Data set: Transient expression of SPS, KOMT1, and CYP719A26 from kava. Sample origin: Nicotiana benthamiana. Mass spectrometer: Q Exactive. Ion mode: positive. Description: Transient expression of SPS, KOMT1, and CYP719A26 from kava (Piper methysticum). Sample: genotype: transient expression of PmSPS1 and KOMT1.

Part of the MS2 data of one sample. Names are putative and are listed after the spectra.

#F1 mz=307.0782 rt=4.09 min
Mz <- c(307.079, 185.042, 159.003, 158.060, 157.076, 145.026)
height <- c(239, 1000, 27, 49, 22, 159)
assignment <- c("C13H16NaO7+ precursor", "C6H10NaO5+", NA, NA, NA, "C7H6NaO2+")
#F2 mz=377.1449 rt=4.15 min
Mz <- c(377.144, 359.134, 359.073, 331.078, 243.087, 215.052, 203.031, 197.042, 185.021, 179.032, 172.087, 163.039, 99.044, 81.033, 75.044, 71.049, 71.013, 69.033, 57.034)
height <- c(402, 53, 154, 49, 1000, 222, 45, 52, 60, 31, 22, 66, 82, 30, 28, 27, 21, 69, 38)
assignment <- c("C17H21N4O6+ precursor", "C17H19N4O5+", NA, NA, "C12H11N4O2+", NA, NA, NA, NA, NA, "C10H10N3+", NA, "C5H7O2+", "C5H5O+", "C3H7O2+", "C4H7O+", "C3H3O2+", "C4H5O+", "C3H5O+")
#F3 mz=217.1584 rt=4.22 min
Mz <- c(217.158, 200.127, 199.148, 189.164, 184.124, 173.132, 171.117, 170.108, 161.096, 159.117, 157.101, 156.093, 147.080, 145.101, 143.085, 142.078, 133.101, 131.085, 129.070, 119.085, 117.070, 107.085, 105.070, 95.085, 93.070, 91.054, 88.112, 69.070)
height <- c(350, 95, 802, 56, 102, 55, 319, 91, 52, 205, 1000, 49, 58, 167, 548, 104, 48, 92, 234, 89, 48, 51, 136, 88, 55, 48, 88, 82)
assignment <- c("C15H21O+ precursor", NA, "C15H19+", "C14H21+", "C14H16+•", "C13H17+", "C13H15+", NA, "C11H13O+", "C12H15+", "C12H13+", NA, "C10H11O+", "C11H13+", "C11H11+", "C11H10+•", "C10H13+", "C10H11+", "C10H9+", "C9H11+", "C9H9+", "C8H11+", "C8H9+", "C7H11+", "C7H9+", "C7H7+", NA, "C5H9+")
#F4 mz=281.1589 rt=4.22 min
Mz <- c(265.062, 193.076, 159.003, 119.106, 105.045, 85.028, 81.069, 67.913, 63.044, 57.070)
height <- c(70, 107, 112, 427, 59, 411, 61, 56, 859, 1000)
assignment <- c(NA, NA, NA, "C6H15O2+", NA, "C4H5O2+", "C6H9+", NA, "C2H7O2+", "C4H9+")
#F5 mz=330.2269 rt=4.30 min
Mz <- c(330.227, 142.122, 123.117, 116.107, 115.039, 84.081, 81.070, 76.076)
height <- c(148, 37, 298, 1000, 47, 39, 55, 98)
assignment <- c("C17H32NO5+ precursor", NA, "C9H15+", "C6H14NO+", "C5H7O3+", NA, "C6H9+", "C3H10NO+")
#F6 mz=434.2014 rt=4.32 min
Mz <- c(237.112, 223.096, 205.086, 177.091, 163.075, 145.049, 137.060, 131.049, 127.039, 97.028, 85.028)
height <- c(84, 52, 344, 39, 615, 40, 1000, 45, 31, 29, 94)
assignment <- c("C13H17O4+", "C12H15O4+", "C12H13O3+", NA, "C10H11O2+", "C6H9O4+", "C8H9O2+", "C9H7O+", NA, NA, "C4H5O2+")
#F7 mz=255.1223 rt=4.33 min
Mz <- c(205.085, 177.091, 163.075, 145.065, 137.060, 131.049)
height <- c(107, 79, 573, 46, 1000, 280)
assignment <- c("C12H13O3+", "C11H13O2+", "C10H11O2+", "C10H9O+", "C8H9O2+", "C9H7O+")
#F8 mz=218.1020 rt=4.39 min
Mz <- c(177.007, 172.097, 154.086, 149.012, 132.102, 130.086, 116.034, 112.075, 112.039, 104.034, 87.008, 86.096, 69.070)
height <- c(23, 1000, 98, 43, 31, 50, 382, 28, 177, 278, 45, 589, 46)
assignment <- c(NA, "C8H14NO3+", "C8H12NO2+", NA, NA, "C6H12NO2+", "C4H6NO3+", NA, "C5H6NO2+", "C3H6NO3+", "C3H3O3+", "C5H12N+", "C5H9+")
#F9 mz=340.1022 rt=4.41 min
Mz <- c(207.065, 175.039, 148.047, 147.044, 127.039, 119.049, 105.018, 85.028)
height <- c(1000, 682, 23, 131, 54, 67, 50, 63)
assignment <- c("C11H11O4+", "C10H7O3+", NA, "C9H7O2+", "C6H7O3+", "C8H7O+", "C3H5O4+", "C4H5O2+")
#F10 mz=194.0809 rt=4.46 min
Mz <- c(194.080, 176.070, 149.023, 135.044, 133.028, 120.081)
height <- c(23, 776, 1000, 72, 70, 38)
assignment <- c("C10H12NO3+ precursor", "C10H10NO2+", "C8H5O3+", "C8H7O2+", "C8H5O2+", NA)
#F11 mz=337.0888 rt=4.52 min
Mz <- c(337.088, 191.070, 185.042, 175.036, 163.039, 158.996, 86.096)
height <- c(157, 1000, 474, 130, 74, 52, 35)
assignment <- c("C14H18NaO8+ precursor", "C11H11O3+", "C6H10NaO5+", "C8H8NaO3+", "C9H7O3+", NA, NA)
#F12 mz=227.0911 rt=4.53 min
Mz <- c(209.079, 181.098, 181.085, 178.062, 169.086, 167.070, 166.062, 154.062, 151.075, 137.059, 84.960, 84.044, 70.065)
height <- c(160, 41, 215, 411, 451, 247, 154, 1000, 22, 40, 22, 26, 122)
assignment <- c(NA, NA, "C10H13O3+", "C10H10O3+•", "C9H13O3+", "C9H11O3+", "C9H10O3+•", "C8H10O3+•", NA, NA, NA, NA, NA)
#F13 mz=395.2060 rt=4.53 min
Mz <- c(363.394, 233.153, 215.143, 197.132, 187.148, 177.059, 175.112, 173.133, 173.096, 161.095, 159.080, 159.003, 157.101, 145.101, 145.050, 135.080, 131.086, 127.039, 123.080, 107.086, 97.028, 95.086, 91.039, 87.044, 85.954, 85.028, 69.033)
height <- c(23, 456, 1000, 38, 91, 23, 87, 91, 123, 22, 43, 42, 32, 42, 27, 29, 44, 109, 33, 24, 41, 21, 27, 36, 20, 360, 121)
assignment <- c(NA, "C15H21O2+", "C15H19O+", NA, "C14H19+", NA, "C12H15O+", "C13H17+", "C12H13O+", NA, "C11H11O+", NA, NA, "C11H13+", NA, NA, "C10H11+", "C6H7O3+", NA, NA, "C5H5O2+", NA, NA, NA, NA, "C4H5O2+", "C4H5O+")
#F14 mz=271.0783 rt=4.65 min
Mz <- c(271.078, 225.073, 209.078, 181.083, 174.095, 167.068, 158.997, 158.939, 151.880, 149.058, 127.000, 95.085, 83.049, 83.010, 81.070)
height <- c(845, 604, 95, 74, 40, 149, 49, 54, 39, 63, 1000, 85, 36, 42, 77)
assignment <- c("C10H16NaO7+ precursor", "C9H14NaO5+", "C9H14NaO4+", "C8H14NaO3+", NA, "C7H12NaO3+", NA, NA, NA, "C7H10NaO2+", "C3H4NaO4+", "C7H11+", NA, "C2H4NaO2+", "C6H9+")
#F15 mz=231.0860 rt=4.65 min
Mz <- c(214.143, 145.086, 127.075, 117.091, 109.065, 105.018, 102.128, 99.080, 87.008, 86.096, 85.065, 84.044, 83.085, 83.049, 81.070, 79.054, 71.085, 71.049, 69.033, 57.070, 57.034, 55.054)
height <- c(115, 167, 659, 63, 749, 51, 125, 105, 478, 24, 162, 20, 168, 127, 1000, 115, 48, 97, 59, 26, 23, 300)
assignment <- c(NA, "C7H13O3+", "C7H11O2+", "C6H13O2+", "C7H9O+", "C3H5O4+", NA, "C6H11O+", "C3H3O3+", NA, "C5H9O+", NA, "C6H11+", "C5H7O+", "C6H9+", "C6H7+", "C5H11+", "C4H7O+", "C4H5O+", NA, NA, "C4H7+")
#F16 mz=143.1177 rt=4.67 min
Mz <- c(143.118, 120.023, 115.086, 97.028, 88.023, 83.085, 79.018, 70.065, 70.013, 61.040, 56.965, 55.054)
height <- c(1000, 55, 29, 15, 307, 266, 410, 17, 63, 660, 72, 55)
assignment <- c("C7H15N2O+ precursor", NA, "C5H11N2O+", NA, NA, "C6H11+", NA, NA, NA, NA, NA, "C4H7+")
#F17 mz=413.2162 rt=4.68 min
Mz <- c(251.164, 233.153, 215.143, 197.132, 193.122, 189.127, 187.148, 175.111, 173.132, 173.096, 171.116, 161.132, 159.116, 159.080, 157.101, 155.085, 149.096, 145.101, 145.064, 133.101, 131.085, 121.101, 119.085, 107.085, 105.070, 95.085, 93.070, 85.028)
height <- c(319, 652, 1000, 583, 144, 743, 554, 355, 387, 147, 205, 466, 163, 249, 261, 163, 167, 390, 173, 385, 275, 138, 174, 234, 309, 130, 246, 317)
assignment <- c("C15H23O3+", "C15H21O2+", "C15H19O+", "C15H17+", "C12H17O2+", "C13H17O+", "C14H19+", "C12H15O+", "C13H17+", "C12H13O+", "C13H15+", "C12H17+", "C12H15+", "C11H11O+", "C12H13+", "C12H11+", "C10H13O+", "C11H13+", "C10H9O+", "C10H13+", "C10H11+", "C9H13+", "C9H11+", "C8H11+", "C8H9+", "C7H11+", "C7H9+", "C4H5O2+")
#F18 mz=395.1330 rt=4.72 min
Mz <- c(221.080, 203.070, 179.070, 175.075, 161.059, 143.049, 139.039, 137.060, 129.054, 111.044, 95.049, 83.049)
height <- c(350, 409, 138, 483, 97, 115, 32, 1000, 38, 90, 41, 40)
assignment <- c("C12H13O4+", "C12H11O3+", "C10H11O3+", "C11H11O2+", "C10H9O2+", "C10H7O+", NA, "C8H9O2+", NA, "C6H7O2+", "C6H7O+", NA)
#F19 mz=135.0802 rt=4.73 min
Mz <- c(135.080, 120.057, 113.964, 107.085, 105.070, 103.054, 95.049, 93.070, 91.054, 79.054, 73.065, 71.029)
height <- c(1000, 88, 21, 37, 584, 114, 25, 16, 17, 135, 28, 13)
assignment <- c("C9H11O+ precursor", "C8H8O+•", NA, "C8H11+", "C8H9+", "C8H7+", "C6H7O+", NA, NA, "C6H7+", NA, NA)
#F20 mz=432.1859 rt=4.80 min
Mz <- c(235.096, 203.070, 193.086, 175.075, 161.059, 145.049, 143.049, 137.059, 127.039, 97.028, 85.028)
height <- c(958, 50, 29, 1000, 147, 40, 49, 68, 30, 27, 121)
assignment <- c("C13H15O4+", "C12H11O3+", NA, "C11H11O2+", "C10H9O2+", "C6H9O4+", "C10H7O+", "C8H9O2+", NA, NA, "C4H5O2+")

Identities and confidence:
F1 (307.0782): C13H16NaO7+; most likely C13H16O7 as [M+Na]+. No structure assigned. Class: Organooxygen compounds.
Chance of each structure for C13H16O7 [M+Na]+: Benzoyl-beta-D-glucoside, O=C(OC1OC(CO)C(O)C(O)C1O)c1ccccc1, p=28%; Helicin, O=Cc1ccccc1OC1OC(CO)C(O)C(O)C1O, p=21%; Helicid, O=Cc1ccc(OC2OC(CO)C(O)C(O)C2O)cc1, p=4%; something else, p=47%
F2 (377.1449): Formula C17H20N4O6, ion [M+H]+. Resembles Riboflavin (Cc1cc2nc3c(=O)[nH]c(=O)nc-3n(CC(O)C(O)C(O)CO)c2cc1C) but not peak for peak; possibly an isomer.
F3 (217.1584): The ion is C15H21O+. Class: Prenol lipids.
F4 (281.1589): C12H25O7+; most likely C12H24O7 as [M+H]+. No structure assigned. Class: Organooxygen compounds.
Chance of each structure for C12H24O7 [M+H]+: 2-(2-butoxyethoxy)-6-(hydroxymethyl)oxane-3,4,5-triol, CCCCOCCOC1OC(CO)C(O)C(O)C1O (in silico), p=22%; something else, p=78%
F5 (330.2269): C17H32NO5+; most likely C17H31NO5 as [M+H]+. No structure assigned. Class: Fatty Acyls.
Chance of each structure for C17H31NO5 [M+H]+: COCCN1C(C)(C)CC(OC(=O)CCCC(=O)O)CC1(C)C (in silico), p=9%; COCCN1C(C)(C)CC(OC(=O)CCC(=O)OC)CC1(C)C (in silico), p=6%; something else, p=85%
F6 (434.2014): C19H32NO10+; most likely C19H28O10 as [M+NH4]+. No structure assigned.
F7 (255.1223): C13H19O5+; most likely C13H18O5 as [M+H]+. No structure assigned.
Chance of each structure for C13H18O5 [M+H]+: 4-hydroxy-6-(4-hydroxy-3-methoxyphenyl)hexanoic acid, COc1cc(CCC(O)CCC(=O)O)ccc1O, p=6%; ethyl 2-hydroxy-4-(4-hydroxy-3-methoxyphenyl)butanoate, CCOC(=O)C(O)CCc1ccc(O)c(OC)c1, p=5%; COC(=O)CC(O)CCc1ccc(O)c(OC)c1 (in silico), p=4%; COc1cc(CCC(=O)CC(O)CO)ccc1O (in silico), p=3%; something else, p=82%
F8 (218.1020): C9H16NO5+; most likely C9H15NO5 as [M+H]+. No structure assigned. Class: Carboxylic acids and derivatives.
Chance of each structure for C9H15NO5 [M+H]+: 2-[(2-carboxyacetyl)amino]-4-methylpentanoic acid, CC(C)CC(NC(=O)CC(=O)O)C(=O)O (in silico), p=20%; something else, p=80%
F9 (340.1022): The ion is C15H18NO8+.
F10 (194.0809): C10H12NO3+; most likely C10H11NO3 as [M+H]+. No structure assigned.
Chance of each structure for C10H11NO3 [M+H]+: 2-(dimethylcarbamoyl)benzoic acid, CN(C)C(=O)c1ccccc1C(=O)O, p=10%; 2-(ethylcarbamoyl)benzoic acid, CCNC(=O)c1ccccc1C(=O)O (in silico), p=7%; something else, p=83%
F11 (337.0888): C14H18NaO8+; most likely C14H18O8 as [M+Na]+. No structure assigned.
F12 (227.0911): C11H15O5+ fits the precursor and fragments; [M+H]+ of C11H14O5. Structure not assigned.
F13 (395.2060): The ion is C21H31O7+.
F14 (271.0783): C10H16NaO7+; most likely C10H16O7 as [M+Na]+. No structure assigned.
F15 (231.0860): The ion is C10H15O6+.
F16 (143.1177): C7H15N2O+; most likely C7H14N2O as [M+H]+. No structure assigned.
Chance of each structure for C7H14N2O [M+H]+: cyclohexylurea, NC(=O)NC1CCCCC1, p=35%; N-cyclohexyl-N-methylnitrous amide, CN(N=O)C1CCCCC1, p=4%; something else, p=61%
F17 (413.2162): The ion is C21H33O8+. Class: Prenol lipids.
F18 (395.1330): The ion is C19H23O9+.
F19 (135.0802): The ion is C9H11O+. Possibly formed in the source.
F20 (432.1859): C19H30NO10+; most likely C19H26O10 as [M+NH4]+. No structure assigned.
